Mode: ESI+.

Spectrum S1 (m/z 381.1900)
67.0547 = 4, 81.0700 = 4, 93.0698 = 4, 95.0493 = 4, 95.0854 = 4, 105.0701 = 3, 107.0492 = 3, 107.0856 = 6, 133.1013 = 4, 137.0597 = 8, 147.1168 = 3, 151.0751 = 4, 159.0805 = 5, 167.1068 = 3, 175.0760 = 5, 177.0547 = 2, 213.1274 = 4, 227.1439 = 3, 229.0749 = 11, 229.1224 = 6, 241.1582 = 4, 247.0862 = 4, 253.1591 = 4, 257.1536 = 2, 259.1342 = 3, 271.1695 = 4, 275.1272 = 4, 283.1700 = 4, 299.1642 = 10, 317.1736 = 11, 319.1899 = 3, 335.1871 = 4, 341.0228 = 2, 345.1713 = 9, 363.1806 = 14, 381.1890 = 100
Ion C20H29O7+, likely [M+H]+ of C20H28O7; structure open. RT 3.0 min.
Peak formulas, by exact mass: m/z 67.0547 C5H7+ | m/z 81.0700 C6H9+ | m/z 93.0698 C7H9+ | m/z 95.0493 C6H7O+ | m/z 95.0854 C7H11+ | m/z 105.0701 C8H9+ | m/z 107.0492 C7H7O+ | m/z 107.0856 C8H11+ | m/z 133.1013 C10H13+ | m/z 137.0597 C8H9O2+ | m/z 147.1168 C11H15+ | m/z 151.0751 C9H11O2+ | m/z 159.0805 C11H11O+ | m/z 167.1068 C10H15O2+ | m/z 175.0760 C11H11O2+ | m/z 177.0547 C10H9O3+ | m/z 213.1274 C15H17O+ | m/z 227.1439 C16H19O+ | m/z 229.1224 C15H17O2+ | m/z 241.1582 C17H21O+ | m/z 253.1591 C18H21O+ | m/z 257.1536 C17H21O2+ | m/z 259.1342 C16H19O3+ | m/z 271.1695 C18H23O2+ | m/z 275.1272 C16H19O4+ | m/z 283.1700 C19H23O2+ | m/z 299.1642 C19H23O3+ | m/z 317.1736 C19H25O4+ | m/z 319.1899 C19H27O4+ | m/z 335.1871 C19H27O5+ | m/z 345.1713 C20H25O5+ | m/z 363.1806 C20H27O6+ | m/z 381.1890 C20H29O7+ (precursor)

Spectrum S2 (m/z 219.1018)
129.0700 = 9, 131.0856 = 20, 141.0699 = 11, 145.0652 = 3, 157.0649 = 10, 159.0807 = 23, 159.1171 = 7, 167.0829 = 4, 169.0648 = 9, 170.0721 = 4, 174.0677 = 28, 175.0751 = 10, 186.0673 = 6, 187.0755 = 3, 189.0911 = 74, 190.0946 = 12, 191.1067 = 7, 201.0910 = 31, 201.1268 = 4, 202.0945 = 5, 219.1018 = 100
The ion is C13H15O3+. RT 3.0 min.
Peak formulas, by exact mass: m/z 129.0700 C10H9+ | m/z 131.0856 C10H11+ | m/z 141.0699 C11H9+ | m/z 145.0652 C10H9O+ | m/z 157.0649 C11H9O+ | m/z 159.0807 C11H11O+ | m/z 169.0648 C12H9O+ | m/z 174.0677 C11H10O2+• | m/z 175.0751 C11H11O2+ | m/z 187.0755 C12H11O2+ | m/z 189.0911 C12H13O2+ | m/z 191.1067 C12H15O2+ | m/z 201.0910 C13H13O2+ | m/z 219.1018 C13H15O3+ (precursor)

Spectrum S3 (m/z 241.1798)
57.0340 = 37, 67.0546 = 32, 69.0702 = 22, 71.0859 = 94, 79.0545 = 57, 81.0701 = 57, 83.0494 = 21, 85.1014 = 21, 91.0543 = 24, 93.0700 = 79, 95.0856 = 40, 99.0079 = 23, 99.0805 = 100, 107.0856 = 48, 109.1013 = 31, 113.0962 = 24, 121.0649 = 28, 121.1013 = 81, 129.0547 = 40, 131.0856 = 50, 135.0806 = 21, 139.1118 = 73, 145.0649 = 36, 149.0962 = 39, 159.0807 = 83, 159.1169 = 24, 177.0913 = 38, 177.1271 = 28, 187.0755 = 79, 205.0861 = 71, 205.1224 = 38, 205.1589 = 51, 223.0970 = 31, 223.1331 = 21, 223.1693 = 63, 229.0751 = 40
The ion is C14H25O3+. RT 3.0 min.
Peak formulas, by exact mass: m/z 57.0340 C3H5O+ | m/z 67.0546 C5H7+ | m/z 69.0702 C5H9+ | m/z 71.0859 C5H11+ | m/z 79.0545 C6H7+ | m/z 81.0701 C6H9+ | m/z 83.0494 C5H7O+ | m/z 85.1014 C6H13+ | m/z 91.0543 C7H7+ | m/z 93.0700 C7H9+ | m/z 95.0856 C7H11+ | m/z 99.0079 C4H3O3+ | m/z 99.0805 C6H11O+ | m/z 107.0856 C8H11+ | m/z 109.1013 C8H13+ | m/z 113.0962 C7H13O+ | m/z 121.0649 C8H9O+ | m/z 121.1013 C9H13+ | m/z 129.0547 C6H9O3+ | m/z 131.0856 C10H11+ | m/z 139.1118 C9H15O+ | m/z 159.1169 C12H15+ | m/z 177.1271 C12H17O+ | m/z 205.1589 C14H21O+ | m/z 223.1693 C14H23O2+

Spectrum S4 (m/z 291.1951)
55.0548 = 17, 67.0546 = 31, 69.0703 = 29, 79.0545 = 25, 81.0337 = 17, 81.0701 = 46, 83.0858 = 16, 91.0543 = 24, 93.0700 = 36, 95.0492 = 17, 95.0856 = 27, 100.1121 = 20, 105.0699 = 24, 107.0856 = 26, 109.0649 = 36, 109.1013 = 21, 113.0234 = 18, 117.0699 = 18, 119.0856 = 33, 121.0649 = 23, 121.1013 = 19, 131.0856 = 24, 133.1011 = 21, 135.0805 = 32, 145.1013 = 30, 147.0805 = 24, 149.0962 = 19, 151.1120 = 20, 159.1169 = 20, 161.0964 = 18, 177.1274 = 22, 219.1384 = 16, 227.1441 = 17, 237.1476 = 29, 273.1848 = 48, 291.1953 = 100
The ion is C18H27O3+. RT 3.0 min.
Peak formulas, by exact mass: m/z 55.0548 C4H7+ | m/z 67.0546 C5H7+ | m/z 69.0703 C5H9+ | m/z 79.0545 C6H7+ | m/z 81.0337 C5H5O+ | m/z 81.0701 C6H9+ | m/z 83.0858 C6H11+ | m/z 91.0543 C7H7+ | m/z 93.0700 C7H9+ | m/z 95.0492 C6H7O+ | m/z 95.0856 C7H11+ | m/z 105.0699 C8H9+ | m/z 107.0856 C8H11+ | m/z 109.0649 C7H9O+ | m/z 109.1013 C8H13+ | m/z 113.0234 C5H5O3+ | m/z 117.0699 C9H9+ | m/z 119.0856 C9H11+ | m/z 121.0649 C8H9O+ | m/z 121.1013 C9H13+ | m/z 131.0856 C10H11+ | m/z 133.1011 C10H13+ | m/z 135.0805 C9H11O+ | m/z 145.1013 C11H13+ | m/z 147.0805 C10H11O+ | m/z 149.0962 C10H13O+ | m/z 151.1120 C10H15O+ | m/z 159.1169 C12H15+ | m/z 161.0964 C11H13O+ | m/z 177.1274 C12H17O+ | m/z 219.1384 C14H19O2+ | m/z 227.1441 C16H19O+ | m/z 237.1476 C14H21O3+ | m/z 273.1848 C18H25O2+ | m/z 291.1953 C18H27O3+ (precursor)

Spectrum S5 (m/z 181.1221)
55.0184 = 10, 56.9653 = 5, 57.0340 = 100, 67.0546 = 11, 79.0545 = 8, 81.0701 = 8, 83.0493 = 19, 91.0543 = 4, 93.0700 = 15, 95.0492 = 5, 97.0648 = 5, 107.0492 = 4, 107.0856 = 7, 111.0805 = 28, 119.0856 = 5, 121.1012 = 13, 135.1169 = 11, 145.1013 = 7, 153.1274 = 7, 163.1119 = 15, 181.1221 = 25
The ion is C11H17O2+. RT 3.0 min.
Peak formulas, by exact mass: m/z 55.0184 C3H3O+ | m/z 57.0340 C3H5O+ | m/z 67.0546 C5H7+ | m/z 79.0545 C6H7+ | m/z 81.0701 C6H9+ | m/z 83.0493 C5H7O+ | m/z 91.0543 C7H7+ | m/z 93.0700 C7H9+ | m/z 95.0492 C6H7O+ | m/z 97.0648 C6H9O+ | m/z 107.0492 C7H7O+ | m/z 107.0856 C8H11+ | m/z 111.0805 C7H11O+ | m/z 119.0856 C9H11+ | m/z 121.1012 C9H13+ | m/z 135.1169 C10H15+ | m/z 145.1013 C11H13+ | m/z 153.1274 C10H17O+ | m/z 163.1119 C11H15O+ | m/z 181.1221 C11H17O2+ (precursor)

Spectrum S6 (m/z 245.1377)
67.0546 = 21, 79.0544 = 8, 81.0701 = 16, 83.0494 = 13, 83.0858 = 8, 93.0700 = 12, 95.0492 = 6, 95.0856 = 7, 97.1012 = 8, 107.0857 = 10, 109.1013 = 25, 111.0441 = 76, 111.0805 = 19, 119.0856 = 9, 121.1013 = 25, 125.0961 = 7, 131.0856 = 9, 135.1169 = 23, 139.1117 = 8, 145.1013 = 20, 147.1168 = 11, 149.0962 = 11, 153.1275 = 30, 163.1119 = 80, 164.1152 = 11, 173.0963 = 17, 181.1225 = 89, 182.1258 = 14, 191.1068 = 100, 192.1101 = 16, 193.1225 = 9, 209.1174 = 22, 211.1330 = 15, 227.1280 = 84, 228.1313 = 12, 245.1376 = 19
Ion C12H21O5+, likely [M+H]+ of C12H20O5; structure open. RT 3.0 min.
Peak formulas, by exact mass: m/z 67.0546 C5H7+ | m/z 79.0544 C6H7+ | m/z 81.0701 C6H9+ | m/z 83.0494 C5H7O+ | m/z 83.0858 C6H11+ | m/z 93.0700 C7H9+ | m/z 95.0492 C6H7O+ | m/z 95.0856 C7H11+ | m/z 97.1012 C7H13+ | m/z 107.0857 C8H11+ | m/z 109.1013 C8H13+ | m/z 111.0441 C6H7O2+ | m/z 111.0805 C7H11O+ | m/z 119.0856 C9H11+ | m/z 121.1013 C9H13+ | m/z 125.0961 C8H13O+ | m/z 131.0856 C10H11+ | m/z 135.1169 C10H15+ | m/z 139.1117 C9H15O+ | m/z 145.1013 C11H13+ | m/z 147.1168 C11H15+ | m/z 149.0962 C10H13O+ | m/z 153.1275 C10H17O+ | m/z 163.1119 C11H15O+ | m/z 173.0963 C12H13O+ | m/z 181.1225 C11H17O2+ | m/z 191.1068 C12H15O2+ | m/z 209.1174 C12H17O3+ | m/z 227.1280 C12H19O4+ | m/z 245.1376 C12H21O5+ (precursor)
Possible structures for C12H20O5 [M+H]+ (probability): 0.18 4-Oxododecanedioic acid, O=C(O)CCCCCCCC(=O)CCC(=O)O | 0.82 something else

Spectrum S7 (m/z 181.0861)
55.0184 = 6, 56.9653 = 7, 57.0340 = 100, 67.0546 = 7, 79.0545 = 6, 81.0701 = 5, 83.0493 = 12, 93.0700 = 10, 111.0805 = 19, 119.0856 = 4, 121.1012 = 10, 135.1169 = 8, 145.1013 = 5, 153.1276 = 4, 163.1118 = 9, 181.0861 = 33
The ion is C10H13O3+. RT 3.0 min.
Peak formulas, by exact mass: m/z 55.0184 C3H3O+ | m/z 57.0340 C3H5O+ | m/z 67.0546 C5H7+ | m/z 79.0545 C6H7+ | m/z 81.0701 C6H9+ | m/z 83.0493 C5H7O+ | m/z 93.0700 C7H9+ | m/z 111.0805 C7H11O+ | m/z 119.0856 C9H11+ | m/z 181.0861 C10H13O3+ (precursor)

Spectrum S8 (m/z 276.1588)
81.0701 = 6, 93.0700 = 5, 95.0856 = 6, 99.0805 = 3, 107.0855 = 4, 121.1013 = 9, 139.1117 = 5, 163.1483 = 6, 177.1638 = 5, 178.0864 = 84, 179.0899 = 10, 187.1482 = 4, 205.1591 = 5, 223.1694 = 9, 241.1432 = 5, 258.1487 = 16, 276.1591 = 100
The ion is C16H22NO3+. RT 3.0 min.
Peak formulas, by exact mass: m/z 81.0701 C6H9+ | m/z 93.0700 C7H9+ | m/z 95.0856 C7H11+ | m/z 99.0805 C6H11O+ | m/z 107.0855 C8H11+ | m/z 121.1013 C9H13+ | m/z 139.1117 C9H15O+ | m/z 163.1483 C12H19+ | m/z 177.1638 C13H21+ | m/z 178.0864 C10H12NO2+ | m/z 187.1482 C14H19+ | m/z 205.1591 C14H21O+ | m/z 258.1487 C16H20NO2+ | m/z 276.1591 C16H22NO3+ (precursor)

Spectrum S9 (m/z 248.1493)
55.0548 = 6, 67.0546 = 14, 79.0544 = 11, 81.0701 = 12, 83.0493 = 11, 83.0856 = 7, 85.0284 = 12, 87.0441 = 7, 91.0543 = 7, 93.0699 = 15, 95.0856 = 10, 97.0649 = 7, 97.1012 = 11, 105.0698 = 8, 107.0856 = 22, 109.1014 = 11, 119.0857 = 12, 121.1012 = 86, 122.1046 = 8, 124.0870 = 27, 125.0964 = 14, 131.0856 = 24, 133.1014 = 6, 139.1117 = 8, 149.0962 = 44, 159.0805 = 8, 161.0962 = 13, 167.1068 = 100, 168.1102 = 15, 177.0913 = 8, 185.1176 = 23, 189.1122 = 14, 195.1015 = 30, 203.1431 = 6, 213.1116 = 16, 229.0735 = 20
Ion C11H22NO5+, likely [M+NH4]+ of C11H18O5; structure open. RT 3.0 min.
Peak formulas, by exact mass: m/z 55.0548 C4H7+ | m/z 67.0546 C5H7+ | m/z 79.0544 C6H7+ | m/z 81.0701 C6H9+ | m/z 83.0493 C5H7O+ | m/z 83.0856 C6H11+ | m/z 85.0284 C4H5O2+ | m/z 87.0441 C4H7O2+ | m/z 91.0543 C7H7+ | m/z 93.0699 C7H9+ | m/z 95.0856 C7H11+ | m/z 97.0649 C6H9O+ | m/z 97.1012 C7H13+ | m/z 105.0698 C8H9+ | m/z 107.0856 C8H11+ | m/z 109.1014 C8H13+ | m/z 119.0857 C9H11+ | m/z 121.1012 C9H13+ | m/z 125.0964 C8H13O+ | m/z 131.0856 C10H11+ | m/z 133.1014 C10H13+ | m/z 139.1117 C9H15O+ | m/z 149.0962 C10H13O+ | m/z 159.0805 C11H11O+ | m/z 167.1068 C10H15O2+ | m/z 177.0913 C11H13O2+ | m/z 185.1176 C10H17O3+ | m/z 189.1122 C9H17O4+ | m/z 195.1015 C11H15O3+ | m/z 213.1116 C11H17O4+

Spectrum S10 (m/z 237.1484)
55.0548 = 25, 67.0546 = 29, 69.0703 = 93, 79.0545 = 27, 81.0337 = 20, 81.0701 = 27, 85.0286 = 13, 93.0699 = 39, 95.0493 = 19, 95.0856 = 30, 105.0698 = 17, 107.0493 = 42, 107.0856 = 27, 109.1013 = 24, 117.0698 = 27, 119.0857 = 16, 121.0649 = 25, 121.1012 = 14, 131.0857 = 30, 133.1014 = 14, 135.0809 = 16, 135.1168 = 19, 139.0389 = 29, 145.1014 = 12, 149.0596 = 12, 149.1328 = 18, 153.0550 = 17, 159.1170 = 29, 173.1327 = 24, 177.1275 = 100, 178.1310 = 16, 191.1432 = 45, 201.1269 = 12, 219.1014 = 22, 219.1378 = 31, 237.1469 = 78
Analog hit: 5-(6-Methyl-6-hydroxyheptyl)furan-2(5H)-one | CC(C)(O)CCCCCC1C=CC(=O)O1 | [M+H-H2O]+ | delta +42.0106 | +C2H2O. Ion formula C14H21O3+. The formula is firmer than the structure. May be an in-source fragment of S4. RT 3.0 min.
Peak formulas, by exact mass: m/z 55.0548 C4H7+ | m/z 67.0546 C5H7+ | m/z 69.0703 C5H9+ | m/z 79.0545 C6H7+ | m/z 81.0701 C6H9+ | m/z 85.0286 C4H5O2+ | m/z 93.0699 C7H9+ | m/z 95.0493 C6H7O+ | m/z 95.0856 C7H11+ | m/z 105.0698 C8H9+ | m/z 107.0493 C7H7O+ | m/z 107.0856 C8H11+ | m/z 109.1013 C8H13+ | m/z 117.0698 C9H9+ | m/z 119.0857 C9H11+ | m/z 121.0649 C8H9O+ | m/z 121.1012 C9H13+ | m/z 131.0857 C10H11+ | m/z 133.1014 C10H13+ | m/z 135.0809 C9H11O+ | m/z 135.1168 C10H15+ | m/z 139.0389 C7H7O3+ | m/z 149.0596 C9H9O2+ | m/z 149.1328 C11H17+ | m/z 159.1170 C12H15+ | m/z 177.1275 C12H17O+ | m/z 191.1432 C13H19O+ | m/z 201.1269 C14H17O+ | m/z 219.1378 C14H19O2+ | m/z 237.1469 C14H21O3+ (precursor)

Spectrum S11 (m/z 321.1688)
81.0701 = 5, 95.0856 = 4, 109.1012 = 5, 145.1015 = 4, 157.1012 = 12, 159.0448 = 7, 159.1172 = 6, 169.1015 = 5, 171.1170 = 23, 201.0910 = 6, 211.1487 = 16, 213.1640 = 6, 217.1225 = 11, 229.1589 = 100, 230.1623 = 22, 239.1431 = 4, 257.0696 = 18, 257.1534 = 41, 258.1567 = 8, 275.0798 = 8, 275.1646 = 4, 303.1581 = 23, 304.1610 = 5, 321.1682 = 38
Ion C18H25O5+, likely [M+H]+ of C18H24O5; structure open. RT 3.0 min.
Peak formulas, by exact mass: m/z 81.0701 C6H9+ | m/z 95.0856 C7H11+ | m/z 109.1012 C8H13+ | m/z 145.1015 C11H13+ | m/z 157.1012 C12H13+ | m/z 159.0448 C10H7O2+ | m/z 159.1172 C12H15+ | m/z 169.1015 C13H13+ | m/z 171.1170 C13H15+ | m/z 201.0910 C13H13O2+ | m/z 211.1487 C16H19+ | m/z 213.1640 C16H21+ | m/z 217.1225 C14H17O2+ | m/z 229.1589 C16H21O+ | m/z 239.1431 C17H19O+ | m/z 257.1534 C17H21O2+ | m/z 275.1646 C17H23O3+ | m/z 303.1581 C18H23O4+ | m/z 321.1682 C18H25O5+ (precursor)

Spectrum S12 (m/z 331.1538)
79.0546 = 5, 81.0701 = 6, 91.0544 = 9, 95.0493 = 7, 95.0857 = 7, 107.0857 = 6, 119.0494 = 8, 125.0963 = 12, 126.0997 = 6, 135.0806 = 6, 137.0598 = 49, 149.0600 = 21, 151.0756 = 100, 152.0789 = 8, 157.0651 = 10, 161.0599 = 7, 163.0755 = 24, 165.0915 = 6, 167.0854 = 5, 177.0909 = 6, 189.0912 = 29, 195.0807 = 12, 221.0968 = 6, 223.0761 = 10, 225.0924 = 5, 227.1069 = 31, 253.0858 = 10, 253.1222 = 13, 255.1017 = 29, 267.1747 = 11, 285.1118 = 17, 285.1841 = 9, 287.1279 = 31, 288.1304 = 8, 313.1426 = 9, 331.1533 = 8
The ion is C19H23O5+. RT 3.0 min.
Peak formulas, by exact mass: m/z 79.0546 C6H7+ | m/z 81.0701 C6H9+ | m/z 91.0544 C7H7+ | m/z 95.0493 C6H7O+ | m/z 95.0857 C7H11+ | m/z 107.0857 C8H11+ | m/z 119.0494 C8H7O+ | m/z 125.0963 C8H13O+ | m/z 135.0806 C9H11O+ | m/z 137.0598 C8H9O2+ | m/z 149.0600 C9H9O2+ | m/z 151.0756 C9H11O2+ | m/z 157.0651 C11H9O+ | m/z 161.0599 C10H9O2+ | m/z 163.0755 C10H11O2+ | m/z 165.0915 C10H13O2+ | m/z 167.0854 C13H11+ | m/z 177.0909 C11H13O2+ | m/z 189.0912 C12H13O2+ | m/z 195.0807 C14H11O+ | m/z 221.0968 C16H13O+ | m/z 225.0924 C15H13O2+ | m/z 227.1069 C15H15O2+ | m/z 253.0858 C16H13O3+ | m/z 253.1222 C17H17O2+ | m/z 255.1017 C16H15O3+ | m/z 285.1118 C17H17O4+ | m/z 287.1279 C17H19O4+ | m/z 313.1426 C19H21O4+ | m/z 331.1533 C19H23O5+ (precursor)

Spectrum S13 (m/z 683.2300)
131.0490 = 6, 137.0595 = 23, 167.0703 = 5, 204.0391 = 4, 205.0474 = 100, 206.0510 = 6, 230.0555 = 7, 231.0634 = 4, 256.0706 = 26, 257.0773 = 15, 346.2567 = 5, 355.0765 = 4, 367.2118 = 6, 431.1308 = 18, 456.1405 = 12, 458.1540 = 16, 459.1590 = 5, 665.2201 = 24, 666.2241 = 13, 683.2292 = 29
Ion C33H40NaO14+, likely [M+Na]+ of C33H40O14; structure open. RT 3.1 min.
Peak formulas, by exact mass: m/z 131.0490 C9H7O+ | m/z 137.0595 C8H9O2+ | m/z 167.0703 C9H11O3+ | m/z 205.0474 C9H10NaO4+ | m/z 231.0634 C11H12NaO4+ | m/z 256.0706 C13H13NaO4+• | m/z 257.0773 C13H14NaO4+ | m/z 431.1308 C20H24NaO9+ | m/z 458.1540 C22H27NaO9+• | m/z 665.2201 C33H38NaO13+ | m/z 683.2292 C33H40NaO14+ (precursor)

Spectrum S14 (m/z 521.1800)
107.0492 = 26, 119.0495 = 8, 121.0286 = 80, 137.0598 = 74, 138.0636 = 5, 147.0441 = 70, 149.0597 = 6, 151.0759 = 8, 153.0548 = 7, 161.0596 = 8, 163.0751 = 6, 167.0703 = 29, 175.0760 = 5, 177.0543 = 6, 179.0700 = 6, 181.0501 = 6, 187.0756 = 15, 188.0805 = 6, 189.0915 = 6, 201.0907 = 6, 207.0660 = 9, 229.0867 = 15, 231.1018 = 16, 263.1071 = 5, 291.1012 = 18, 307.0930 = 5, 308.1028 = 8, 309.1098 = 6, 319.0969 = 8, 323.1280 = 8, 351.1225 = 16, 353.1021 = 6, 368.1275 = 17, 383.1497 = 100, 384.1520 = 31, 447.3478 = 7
The ion is C29H29O9+. RT 3.1 min.
Peak formulas, by exact mass: m/z 107.0492 C7H7O+ | m/z 119.0495 C8H7O+ | m/z 121.0286 C7H5O2+ | m/z 137.0598 C8H9O2+ | m/z 147.0441 C9H7O2+ | m/z 149.0597 C9H9O2+ | m/z 151.0759 C9H11O2+ | m/z 153.0548 C8H9O3+ | m/z 161.0596 C10H9O2+ | m/z 163.0751 C10H11O2+ | m/z 167.0703 C9H11O3+ | m/z 175.0760 C11H11O2+ | m/z 177.0543 C10H9O3+ | m/z 179.0700 C10H11O3+ | m/z 181.0501 C9H9O4+ | m/z 187.0756 C12H11O2+ | m/z 189.0915 C12H13O2+ | m/z 201.0907 C13H13O2+ | m/z 207.0660 C11H11O4+ | m/z 229.0867 C14H13O3+ | m/z 231.1018 C14H15O3+ | m/z 263.1071 C18H15O2+ | m/z 291.1012 C19H15O3+ | m/z 319.0969 C20H15O4+ | m/z 323.1280 C20H19O4+ | m/z 351.1225 C21H19O5+ | m/z 353.1021 C20H17O6+ | m/z 368.1275 C21H20O6+• | m/z 383.1497 C22H23O6+

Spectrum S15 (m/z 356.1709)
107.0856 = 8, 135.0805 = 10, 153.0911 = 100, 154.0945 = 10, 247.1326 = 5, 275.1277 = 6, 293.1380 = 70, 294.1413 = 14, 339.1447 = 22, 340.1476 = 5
Ion C17H26NO7+, likely [M+NH4]+ of C17H22O7; structure open. RT 3.1 min.
Peak formulas, by exact mass: m/z 107.0856 C8H11+ | m/z 135.0805 C9H11O+ | m/z 153.0911 C9H13O2+ | m/z 247.1326 C15H19O3+ | m/z 275.1277 C16H19O4+ | m/z 293.1380 C16H21O5+ | m/z 339.1447 C17H23O7+

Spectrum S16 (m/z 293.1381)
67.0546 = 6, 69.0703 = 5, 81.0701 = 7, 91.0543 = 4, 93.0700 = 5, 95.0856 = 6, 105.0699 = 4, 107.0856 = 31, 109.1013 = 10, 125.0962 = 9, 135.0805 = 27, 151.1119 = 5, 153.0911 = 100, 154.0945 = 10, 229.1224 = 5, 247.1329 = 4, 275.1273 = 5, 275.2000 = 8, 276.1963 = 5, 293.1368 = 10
Best ion formula, uncertain: C16H21O5+. RT 3.1 min.
Peak formulas, by exact mass: m/z 67.0546 C5H7+ | m/z 69.0703 C5H9+ | m/z 81.0701 C6H9+ | m/z 91.0543 C7H7+ | m/z 93.0700 C7H9+ | m/z 95.0856 C7H11+ | m/z 105.0699 C8H9+ | m/z 107.0856 C8H11+ | m/z 109.1013 C8H13+ | m/z 125.0962 C8H13O+ | m/z 135.0805 C9H11O+ | m/z 151.1119 C10H15O+ | m/z 153.0911 C9H13O2+ | m/z 229.1224 C15H17O2+ | m/z 247.1329 C15H19O3+ | m/z 275.1273 C16H19O4+ | m/z 293.1368 C16H21O5+ (precursor)

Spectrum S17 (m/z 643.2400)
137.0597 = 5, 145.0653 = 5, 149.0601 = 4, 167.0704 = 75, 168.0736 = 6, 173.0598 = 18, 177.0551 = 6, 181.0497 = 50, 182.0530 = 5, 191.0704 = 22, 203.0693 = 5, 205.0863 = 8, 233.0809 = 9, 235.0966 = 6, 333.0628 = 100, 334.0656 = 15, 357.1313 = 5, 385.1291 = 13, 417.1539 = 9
The ion is C33H39O13+. RT 3.1 min.
Peak formulas, by exact mass: m/z 137.0597 C8H9O2+ | m/z 145.0653 C10H9O+ | m/z 149.0601 C9H9O2+ | m/z 167.0704 C9H11O3+ | m/z 173.0598 C11H9O2+ | m/z 177.0551 C10H9O3+ | m/z 181.0497 C9H9O4+ | m/z 191.0704 C11H11O3+ | m/z 203.0693 C12H11O3+ | m/z 205.0863 C12H13O3+ | m/z 233.0809 C13H13O4+ | m/z 235.0966 C13H15O4+ | m/z 333.0628 C16H13O8+ | m/z 357.1313 C20H21O6+ | m/z 385.1291 C21H21O7+ | m/z 417.1539 C22H25O8+

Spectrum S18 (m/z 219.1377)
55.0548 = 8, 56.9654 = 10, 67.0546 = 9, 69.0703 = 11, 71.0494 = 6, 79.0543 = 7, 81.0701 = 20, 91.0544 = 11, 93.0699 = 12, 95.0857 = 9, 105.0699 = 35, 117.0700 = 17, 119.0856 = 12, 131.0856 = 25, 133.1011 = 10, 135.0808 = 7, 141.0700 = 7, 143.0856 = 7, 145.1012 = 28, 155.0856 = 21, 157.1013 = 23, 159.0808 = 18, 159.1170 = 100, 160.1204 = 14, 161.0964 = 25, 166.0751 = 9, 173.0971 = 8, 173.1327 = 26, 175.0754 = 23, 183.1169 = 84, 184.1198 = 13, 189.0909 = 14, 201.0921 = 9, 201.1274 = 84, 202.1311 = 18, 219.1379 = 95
The ion is C14H19O2+. RT 3.1 min.
Peak formulas, by exact mass: m/z 55.0548 C4H7+ | m/z 67.0546 C5H7+ | m/z 69.0703 C5H9+ | m/z 71.0494 C4H7O+ | m/z 79.0543 C6H7+ | m/z 81.0701 C6H9+ | m/z 91.0544 C7H7+ | m/z 93.0699 C7H9+ | m/z 95.0857 C7H11+ | m/z 105.0699 C8H9+ | m/z 117.0700 C9H9+ | m/z 119.0856 C9H11+ | m/z 131.0856 C10H11+ | m/z 133.1011 C10H13+ | m/z 135.0808 C9H11O+ | m/z 141.0700 C11H9+ | m/z 143.0856 C11H11+ | m/z 145.1012 C11H13+ | m/z 155.0856 C12H11+ | m/z 157.1013 C12H13+ | m/z 159.0808 C11H11O+ | m/z 159.1170 C12H15+ | m/z 161.0964 C11H13O+ | m/z 173.0971 C12H13O+ | m/z 173.1327 C13H17+ | m/z 175.0754 C11H11O2+ | m/z 183.1169 C14H15+ | m/z 189.0909 C12H13O2+ | m/z 201.1274 C14H17O+ | m/z 219.1379 C14H19O2+ (precursor)

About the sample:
Acquired on: Q Exactive
Study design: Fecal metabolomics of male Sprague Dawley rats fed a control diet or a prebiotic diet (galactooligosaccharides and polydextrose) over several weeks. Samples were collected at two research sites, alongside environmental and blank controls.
Sample metadata: run type: medium control; material: bedding
Data set: ONR RatStudy
Repository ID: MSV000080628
